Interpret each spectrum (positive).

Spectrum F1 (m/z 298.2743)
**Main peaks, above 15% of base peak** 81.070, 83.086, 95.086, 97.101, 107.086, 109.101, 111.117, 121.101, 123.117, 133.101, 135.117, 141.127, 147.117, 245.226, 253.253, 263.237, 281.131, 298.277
Ion formula C18H36NO2+; adduct and structure open. Likely class: Fatty Acyls. Confidence 1.00. tR 10.6 min.
Assigned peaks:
- 81.070 C6H9+
- 83.086 C6H11+
- 95.086 C7H11+
- 97.101 C7H13+
- 107.086 C8H11+
- 109.101 C8H13+
- 111.117 C8H15+
- 121.101 C9H13+
- 123.117 C9H15+
- 133.101 C10H13+
- 135.117 C10H15+
- 141.127 C9H17O+
- 147.117 C11H15+
- 245.226 C18H29+
- 253.253 C17H33O+
- 263.237 C18H31O+
- 298.277 C18H36NO2+ (precursor)

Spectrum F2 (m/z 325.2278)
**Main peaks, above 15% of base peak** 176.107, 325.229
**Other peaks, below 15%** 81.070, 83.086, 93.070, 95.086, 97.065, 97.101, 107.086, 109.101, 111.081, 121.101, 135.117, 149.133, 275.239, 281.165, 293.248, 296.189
Ion formula C21H29N2O+; adduct and structure open. Likely class: Benzene and substituted derivatives. Confidence 1.00. tR 10.6 min.
Assigned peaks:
- 81.070 C6H9+
- 83.086 C6H11+
- 93.070 C7H9+
- 95.086 C7H11+
- 97.065 C6H9O+
- 97.101 C7H13+
- 107.086 C8H11+
- 109.101 C8H13+
- 111.081 C7H11O+
- 121.101 C9H13+
- 135.117 C10H15+
- 149.133 C11H17+
- 176.107 C11H14NO+
- 281.165 C18H21N2O+
- 325.229 C21H29N2O+ (precursor)

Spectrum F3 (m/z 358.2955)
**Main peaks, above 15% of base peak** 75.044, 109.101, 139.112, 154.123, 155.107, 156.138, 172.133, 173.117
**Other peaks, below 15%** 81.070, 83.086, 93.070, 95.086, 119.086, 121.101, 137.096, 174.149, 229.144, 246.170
Ion formula C20H40NO4+; adduct and structure open. Confidence 0.93. tR 10.6 min.
Assigned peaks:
- 75.044 C3H7O2+
- 81.070 C6H9+
- 83.086 C6H11+
- 93.070 C7H9+
- 95.086 C7H11+
- 109.101 C8H13+
- 119.086 C9H11+
- 121.101 C9H13+
- 137.096 C9H13O+
- 139.112 C9H15O+
- 154.123 C9H16NO+
- 155.107 C9H15O2+
- 156.138 C9H18NO+
- 172.133 C9H18NO2+
- 173.117 C9H17O3+
- 174.149 C9H20NO2+
- 229.144 C12H21O4+
- 246.170 C12H24NO4+

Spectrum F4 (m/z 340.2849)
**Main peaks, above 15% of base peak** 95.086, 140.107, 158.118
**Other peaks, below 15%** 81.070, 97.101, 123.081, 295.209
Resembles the [M+H]+ spectrum of GABA-C12:0 (CCCCCCCCCCCC(=O)NCCCC(=O)O, m/z 286.2377); the precursor differs by +C4H6. That gives C20H37NO3 ([M+H]+). The scaffold is a hypothesis. tR 10.6 min.
Assigned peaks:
- 81.070 C6H9+
- 95.086 C7H11+
- 97.101 C7H13+
- 123.081 C8H11O+
- 140.107 C8H14NO+
- 158.118 C8H16NO2+

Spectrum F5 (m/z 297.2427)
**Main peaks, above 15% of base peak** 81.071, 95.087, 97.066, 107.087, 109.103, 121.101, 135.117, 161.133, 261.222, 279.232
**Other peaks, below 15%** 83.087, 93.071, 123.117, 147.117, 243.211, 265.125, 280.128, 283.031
Ion formula C18H33O3+; adduct and structure open. Confidence 1.00. tR 10.6 min.
Assigned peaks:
- 121.101 C9H13+
- 123.117 C9H15+
- 135.117 C10H15+
- 147.117 C11H15+
- 161.133 C12H17+
- 243.211 C18H27+
- 261.222 C18H29O+
- 279.232 C18H31O2+

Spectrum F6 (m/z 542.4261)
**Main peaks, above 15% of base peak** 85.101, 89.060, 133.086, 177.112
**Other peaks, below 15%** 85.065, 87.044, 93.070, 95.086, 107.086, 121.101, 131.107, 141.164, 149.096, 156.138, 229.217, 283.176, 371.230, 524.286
Likely formula C27H56O9 ([M+NH4]+, ion C27H60NO9+). Likely class: Organooxygen compounds. Confidence 0.93. tR 10.6 min.
Chance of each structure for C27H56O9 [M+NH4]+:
- CCCCCCCCCCCOCCOCCOCCOCCOCCOCCOCCOCCO, p=0.52
- other, p=0.48
Assigned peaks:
- 85.065 C5H9O+
- 85.101 C6H13+
- 87.044 C4H7O2+
- 89.060 C4H9O2+
- 93.070 C7H9+
- 95.086 C7H11+
- 107.086 C8H11+
- 121.101 C9H13+
- 131.107 C7H15O2+
- 133.086 C6H13O3+
- 141.164 C10H21+
- 149.096 C10H13O+
- 156.138 C9H18NO+
- 177.112 C8H17O4+
- 229.217 C14H29O2+
- 283.176 C12H27O7+

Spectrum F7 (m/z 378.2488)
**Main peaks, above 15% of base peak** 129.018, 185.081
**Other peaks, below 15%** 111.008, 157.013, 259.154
Level 2: Tributyl citrate | C18H32O7 | [M+NH4]+ | C(=O)(CC(O)(CC(=O)OCCCC)C(=O)OCCCC)OCCCC. Belongs to Organic acids and derivatives > Carboxylic acids and derivatives. tR 10.6 min.
Assigned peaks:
- 111.008 C5H3O3+
- 129.018 C5H5O4+
- 157.013 C6H5O5+
- 185.081 C9H13O4+
- 259.154 C13H23O5+

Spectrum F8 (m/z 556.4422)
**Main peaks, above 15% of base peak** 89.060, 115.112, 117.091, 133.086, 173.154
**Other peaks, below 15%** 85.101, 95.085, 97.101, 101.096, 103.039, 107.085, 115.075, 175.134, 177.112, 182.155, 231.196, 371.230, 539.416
Likely formula C28H58O9 ([M+NH4]+, ion C28H62NO9+). Likely class: Organooxygen compounds. Confidence 0.99. tR 10.7 min.
Assigned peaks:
- 85.101 C6H13+
- 89.060 C4H9O2+
- 95.085 C7H11+
- 97.101 C7H13+
- 101.096 C6H13O+
- 103.039 C4H7O3+
- 107.085 C8H11+
- 115.075 C6H11O2+
- 115.112 C7H15O+
- 117.091 C6H13O2+
- 133.086 C6H13O3+
- 173.154 C10H21O2+
- 175.134 C9H19O3+
- 177.112 C8H17O4+
- 182.155 C11H20NO+
- 231.196 C13H27O3+
- 539.416 C28H59O9+

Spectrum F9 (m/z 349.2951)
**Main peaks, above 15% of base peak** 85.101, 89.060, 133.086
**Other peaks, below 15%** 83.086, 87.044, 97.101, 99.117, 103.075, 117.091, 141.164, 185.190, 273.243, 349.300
Ion formula C19H41O5+; adduct and structure open. Likely class: Organooxygen compounds. Confidence 1.00. tR 10.7 min.
Assigned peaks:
- 83.086 C6H11+
- 85.101 C6H13+
- 87.044 C4H7O2+
- 97.101 C7H13+
- 99.117 C7H15+
- 103.075 C5H11O2+
- 117.091 C6H13O2+
- 141.164 C10H21+
- 185.190 C12H25O+
- 273.243 C16H33O3+

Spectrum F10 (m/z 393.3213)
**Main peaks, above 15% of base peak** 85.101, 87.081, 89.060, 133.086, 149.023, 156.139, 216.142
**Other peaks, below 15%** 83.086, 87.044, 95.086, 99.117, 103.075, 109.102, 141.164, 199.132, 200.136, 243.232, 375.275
Likely formula C21H44O6 ([M+H]+, ion C21H45O6+). Likely class: Organooxygen compounds. Confidence 0.94. tR 10.7 min.
Assigned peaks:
- 83.086 C6H11+
- 85.101 C6H13+
- 87.044 C4H7O2+
- 87.081 C5H11O+
- 95.086 C7H11+
- 99.117 C7H15+
- 103.075 C5H11O2+
- 109.102 C8H13+
- 141.164 C10H21+
- 199.132 C11H19O3+
- 243.232 C15H31O2+

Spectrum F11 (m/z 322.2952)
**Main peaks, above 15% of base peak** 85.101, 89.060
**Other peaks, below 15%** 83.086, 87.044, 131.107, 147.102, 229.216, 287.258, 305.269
Likely formula C17H36O4 ([M+NH4]+, ion C17H40NO4+). Likely class: Organooxygen compounds. Confidence 0.99. tR 10.7 min.
Chance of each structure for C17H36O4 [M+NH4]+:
- CCCCCCCCCCOCCOCCOCC(C)O (in silico), p=0.16
- other, p=0.84
Assigned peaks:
- 83.086 C6H11+
- 85.101 C6H13+
- 87.044 C4H7O2+
- 131.107 C7H15O2+
- 147.102 C7H15O3+
- 229.216 C14H29O2+
- 287.258 C17H35O3+
- 305.269 C17H37O4+

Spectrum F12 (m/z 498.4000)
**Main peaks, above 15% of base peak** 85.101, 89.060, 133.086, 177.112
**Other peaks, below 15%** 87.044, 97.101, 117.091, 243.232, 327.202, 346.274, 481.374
Likely formula C25H52O8 ([M+NH4]+, ion C25H56NO8+). Likely class: Organooxygen compounds. Confidence 0.97. tR 10.7 min.
Chance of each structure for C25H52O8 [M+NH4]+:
- CCCCCCCCCCCOCCOCCOCCOCCOCCOCCOCCO, p=0.54
- other, p=0.46
Assigned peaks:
- 85.101 C6H13+
- 87.044 C4H7O2+
- 89.060 C4H9O2+
- 97.101 C7H13+
- 117.091 C6H13O2+
- 133.086 C6H13O3+
- 177.112 C8H17O4+
- 243.232 C15H31O2+
- 327.202 C14H31O8+
- 481.374 C25H53O8+

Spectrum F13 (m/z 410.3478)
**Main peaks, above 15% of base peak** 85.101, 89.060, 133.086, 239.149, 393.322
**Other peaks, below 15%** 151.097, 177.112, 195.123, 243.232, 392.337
Likely formula C21H44O6 ([M+NH4]+, ion C21H48NO6+). Likely class: Organooxygen compounds. Confidence 0.95. tR 10.7 min.
Assigned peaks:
- 85.101 C6H13+
- 151.097 C6H15O4+
- 195.123 C8H19O5+
- 239.149 C10H23O6+
- 392.337 C21H46NO5+
- 393.322 C21H45O6+

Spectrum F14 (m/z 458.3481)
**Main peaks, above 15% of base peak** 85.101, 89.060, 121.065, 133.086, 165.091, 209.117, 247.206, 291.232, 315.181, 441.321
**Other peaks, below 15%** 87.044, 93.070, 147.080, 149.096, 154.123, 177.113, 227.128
Ion formula C25H48NO6+; adduct and structure open. Likely class: Benzene and substituted derivatives. Confidence 1.00. tR 10.8 min.
Assigned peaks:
- 85.101 C6H13+
- 87.044 C4H7O2+
- 93.070 C7H9+
- 121.065 C8H9O+
- 147.080 C10H11O+
- 149.096 C10H13O+
- 154.123 C9H16NO+
- 165.091 C10H13O2+
- 209.117 C12H17O3+
- 227.128 C12H19O4+
- 247.206 C17H27O+
- 315.181 C16H27O6+
- 441.321 C25H45O6+

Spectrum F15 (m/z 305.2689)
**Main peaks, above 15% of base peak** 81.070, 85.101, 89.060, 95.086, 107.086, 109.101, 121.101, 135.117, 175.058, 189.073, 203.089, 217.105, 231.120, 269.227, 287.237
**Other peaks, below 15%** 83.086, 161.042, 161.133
Likely formula C17H36O4 ([M+H]+, ion C17H37O4+). Likely class: Organooxygen compounds. Confidence 0.93. tR 10.8 min.
Assigned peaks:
- 81.070 C6H9+
- 83.086 C6H11+
- 85.101 C6H13+
- 95.086 C7H11+
- 107.086 C8H11+
- 109.101 C8H13+
- 121.101 C9H13+
- 135.117 C10H15+
- 161.133 C12H17+

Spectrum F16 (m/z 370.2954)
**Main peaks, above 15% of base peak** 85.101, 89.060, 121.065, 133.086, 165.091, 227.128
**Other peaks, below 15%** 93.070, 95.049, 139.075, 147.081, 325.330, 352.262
Likely formula C21H36O4 ([M+NH4]+, ion C21H40NO4+). Likely class: Phenol ethers. Confidence 0.98. tR 10.8 min.
Chance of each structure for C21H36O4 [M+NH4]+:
- CCCCCCC(C)(C)c1ccc(OCCOCCOCCO)cc1, p=0.29
- other, p=0.71
Assigned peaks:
- 85.101 C6H13+
- 93.070 C7H9+
- 95.049 C6H7O+
- 121.065 C8H9O+
- 139.075 C8H11O2+
- 147.081 C10H11O+
- 165.091 C10H13O2+
- 227.128 C12H19O4+

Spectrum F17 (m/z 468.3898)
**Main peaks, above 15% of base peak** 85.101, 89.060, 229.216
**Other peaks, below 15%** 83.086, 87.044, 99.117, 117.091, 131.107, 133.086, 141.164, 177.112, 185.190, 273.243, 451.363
Likely formula C24H50O7 ([M+NH4]+, ion C24H54NO7+). Likely class: Organooxygen compounds. Confidence 0.99. tR 10.8 min.
Assigned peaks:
- 83.086 C6H11+
- 85.101 C6H13+
- 87.044 C4H7O2+
- 99.117 C7H15+
- 117.091 C6H13O2+
- 131.107 C7H15O2+
- 141.164 C10H21+
- 185.190 C12H25O+
- 229.216 C14H29O2+
- 451.363 C24H51O7+

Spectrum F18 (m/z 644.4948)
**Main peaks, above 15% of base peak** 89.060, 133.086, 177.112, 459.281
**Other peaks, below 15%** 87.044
Likely formula C32H66O11 ([M+NH4]+, ion C32H70NO11+). Likely class: Organooxygen compounds. Confidence 0.90. tR 10.8 min.
Chance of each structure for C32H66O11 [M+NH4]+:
- CCCCCCCCCCCCOCCOCCOCCOCCOCCOCCOCCOCCOCCOCCO, p=0.37
- CC(C)CC(C)CC(CC(C)C)OCCOCCOCCOCCOCCOCCOCCOCCOCCOCCO, p=0.06
- CCCCCCCCCCC(C)OCCOCCOCCOCCOCCOCCOCCOCCOCCOCCO (in silico), p=0.04
- other, p=0.53
Assigned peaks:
- 87.044 C4H7O2+
- 89.060 C4H9O2+
- 133.086 C6H13O3+
- 177.112 C8H17O4+
- 459.281 C20H43O11+

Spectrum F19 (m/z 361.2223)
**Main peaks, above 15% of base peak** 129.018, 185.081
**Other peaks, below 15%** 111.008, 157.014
[M+H]+ of C18H32O7: Tributyl citrate, CCCCOC(=O)CC(O)(CC(=O)OCCCC)C(=O)OCCCC, or an isomer much like it. Likely class: Carboxylic acids and derivatives. Confidence 0.98. tR 10.9 min.
Chance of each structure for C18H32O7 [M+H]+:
- Tributyl citrate, CCCCOC(=O)CC(O)(CC(=O)OCCCC)C(=O)OCCCC, p=0.29
- tris(2-methylpropyl) 2-hydroxypropane-1,2,3-tricarboxylate, CC(C)COC(=O)CC(O)(CC(=O)OCC(C)C)C(=O)OCC(C)C, p=0.04
- other, p=0.67
Assigned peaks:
- 111.008 C5H3O3+
- 129.018 C5H5O4+
- 157.014 C6H5O5+
- 185.081 C9H13O4+

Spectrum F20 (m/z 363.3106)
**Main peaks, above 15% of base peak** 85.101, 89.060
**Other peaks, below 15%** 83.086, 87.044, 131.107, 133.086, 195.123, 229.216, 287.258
Ion formula C20H43O5+; adduct and structure open. Likely class: Organooxygen compounds. Confidence 1.00. tR 10.9 min.
Assigned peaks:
- 83.086 C6H11+
- 85.101 C6H13+
- 87.044 C4H7O2+
- 131.107 C7H15O2+
- 195.123 C8H19O5+
- 229.216 C14H29O2+
- 287.258 C17H35O3+

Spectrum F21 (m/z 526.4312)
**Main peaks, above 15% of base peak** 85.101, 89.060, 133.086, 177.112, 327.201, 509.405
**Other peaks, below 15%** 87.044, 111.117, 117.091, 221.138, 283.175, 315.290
Likely formula C27H56O8 ([M+NH4]+, ion C27H60NO8+). Likely class: Organooxygen compounds. Confidence 0.95. tR 10.9 min.
Chance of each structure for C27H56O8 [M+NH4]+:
- CCCCCCCCCCCCCOCCOCCOCCOCCOCCOCCOCCO, p=0.19
- CCCCCCCCCCCC(C)OCCOCCOCCOCCOCCOCCOCCO (in silico), p=0.10
- other, p=0.71
Assigned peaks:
- 85.101 C6H13+
- 87.044 C4H7O2+
- 111.117 C8H15+
- 117.091 C6H13O2+
- 283.175 C12H27O7+
- 327.201 C14H31O8+
- 509.405 C27H57O8+

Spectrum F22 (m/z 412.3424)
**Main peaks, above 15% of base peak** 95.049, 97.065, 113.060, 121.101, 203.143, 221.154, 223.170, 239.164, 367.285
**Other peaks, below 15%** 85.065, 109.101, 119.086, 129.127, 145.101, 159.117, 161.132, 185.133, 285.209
Ion formula C24H46NO4+; adduct and structure open. Confidence 0.92. tR 10.9 min.
Assigned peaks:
- 85.065 C5H9O+
- 95.049 C6H7O+
- 97.065 C6H9O+
- 109.101 C8H13+
- 113.060 C6H9O2+
- 119.086 C9H11+
- 121.101 C9H13+
- 129.127 C8H17O+
- 145.101 C11H13+
- 159.117 C12H15+
- 161.132 C12H17+
- 185.133 C14H17+
- 203.143 C14H19O+
- 221.154 C14H21O2+
- 223.170 C14H23O2+
- 239.164 C14H23O3+
- 367.285 C22H39O4+

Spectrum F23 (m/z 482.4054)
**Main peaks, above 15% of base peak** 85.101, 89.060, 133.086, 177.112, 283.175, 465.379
Likely formula C25H52O7 ([M+NH4]+, ion C25H56NO7+). Likely class: Organooxygen compounds. Confidence 0.99. tR 10.9 min.
Chance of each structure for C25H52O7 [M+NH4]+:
- CCCCCCCCCCCCCOCCOCCOCCOCCOCCOCCO, p=0.30
- CC(C)CCCCCCCCCCOCCOCCOCCOCCOCCOCCO, p=0.09
- other, p=0.61
Assigned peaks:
- 85.101 C6H13+
- 283.175 C12H27O7+
- 465.379 C25H53O7+

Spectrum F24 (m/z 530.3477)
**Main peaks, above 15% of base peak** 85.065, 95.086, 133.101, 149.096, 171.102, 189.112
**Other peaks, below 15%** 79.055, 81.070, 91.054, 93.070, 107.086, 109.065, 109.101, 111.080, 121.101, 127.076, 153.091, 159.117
Best ion formula, uncertain: C31H48NO6+. Confidence 0.62. tR 10.9 min.
Assigned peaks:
- 79.055 C6H7+
- 81.070 C6H9+
- 85.065 C5H9O+
- 91.054 C7H7+
- 93.070 C7H9+
- 95.086 C7H11+
- 107.086 C8H11+
- 109.065 C7H9O+
- 109.101 C8H13+
- 111.080 C7H11O+
- 121.101 C9H13+
- 127.076 C7H11O2+
- 133.101 C10H13+
- 149.096 C10H13O+
- 153.091 C9H13O2+
- 159.117 C12H15+
- 171.102 C9H15O3+
- 189.112 C9H17O4+

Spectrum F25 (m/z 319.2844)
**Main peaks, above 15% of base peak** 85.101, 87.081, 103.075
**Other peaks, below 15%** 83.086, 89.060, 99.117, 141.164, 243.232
Ion formula C18H39O4+; adduct and structure open. Likely class: Organooxygen compounds. Confidence 1.00. tR 10.9 min.
Assigned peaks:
- 83.086 C6H11+
- 85.101 C6H13+
- 87.081 C5H11O+
- 99.117 C7H15+
- 103.075 C5H11O2+
- 141.164 C10H21+
- 243.232 C15H31O2+

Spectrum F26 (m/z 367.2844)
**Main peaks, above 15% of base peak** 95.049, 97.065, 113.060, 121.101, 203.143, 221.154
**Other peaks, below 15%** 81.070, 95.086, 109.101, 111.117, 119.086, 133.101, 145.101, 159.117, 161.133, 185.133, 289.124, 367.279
Ion formula C22H39O4+; adduct and structure open. Confidence 0.95. tR 11.0 min.
Assigned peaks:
- 81.070 C6H9+
- 95.049 C6H7O+
- 95.086 C7H11+
- 97.065 C6H9O+
- 109.101 C8H13+
- 111.117 C8H15+
- 113.060 C6H9O2+
- 119.086 C9H11+
- 121.101 C9H13+
- 133.101 C10H13+
- 145.101 C11H13+
- 159.117 C12H15+
- 161.133 C12H17+
- 185.133 C14H17+
- 221.154 C14H21O2+

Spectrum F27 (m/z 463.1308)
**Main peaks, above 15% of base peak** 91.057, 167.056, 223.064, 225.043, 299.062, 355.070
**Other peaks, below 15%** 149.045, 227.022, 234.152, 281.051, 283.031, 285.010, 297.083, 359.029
Level 2: C23H25F3N2O5S | [M+H-2H2O]+ | CC1CN(c2ccc(OC(F)(F)F)cc2)CC(C)N1S(=O)(=O)c1cccc2c1CC(C(=O)O)C2. tR 11.0 min.
Assigned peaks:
- 91.057 C4H11S+
- 297.083 C20H10FN2+
- 299.062 C16H9F2N2O2+

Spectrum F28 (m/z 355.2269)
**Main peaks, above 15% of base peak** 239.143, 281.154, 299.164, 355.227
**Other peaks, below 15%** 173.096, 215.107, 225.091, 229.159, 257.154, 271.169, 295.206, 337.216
Ion formula C23H31O3+; adduct and structure open. Confidence 1.00. tR 11.0 min.
Assigned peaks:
- 173.096 C12H13O+
- 215.107 C14H15O2+
- 225.091 C15H13O2+
- 229.159 C16H21O+
- 239.143 C17H19O+
- 257.154 C17H21O2+
- 271.169 C18H23O2+
- 281.154 C19H21O2+
- 295.206 C21H27O+
- 299.164 C19H23O3+
- 337.216 C23H29O2+
- 355.227 C23H31O3+ (precursor)

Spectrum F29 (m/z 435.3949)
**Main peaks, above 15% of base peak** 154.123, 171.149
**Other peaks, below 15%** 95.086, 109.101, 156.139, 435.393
Ion formula C27H51N2O2+; adduct and structure open. Confidence 1.00. tR 11.1 min.
Assigned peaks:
- 95.086 C7H11+
- 109.101 C8H13+
- 154.123 C9H16NO+
- 156.139 C9H18NO+
- 171.149 C9H19N2O+
- 435.393 C27H51N2O2+ (precursor)

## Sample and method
Source given for the study: environmental samples
Instrument: Q Exactive
Study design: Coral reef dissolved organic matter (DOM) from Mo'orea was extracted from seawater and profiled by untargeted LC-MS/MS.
Material: seawater DOM (PPL extract)
Method: Q Exactive LC-MS/MS, PPL extract
Setting: coral reef, Mo'orea
Data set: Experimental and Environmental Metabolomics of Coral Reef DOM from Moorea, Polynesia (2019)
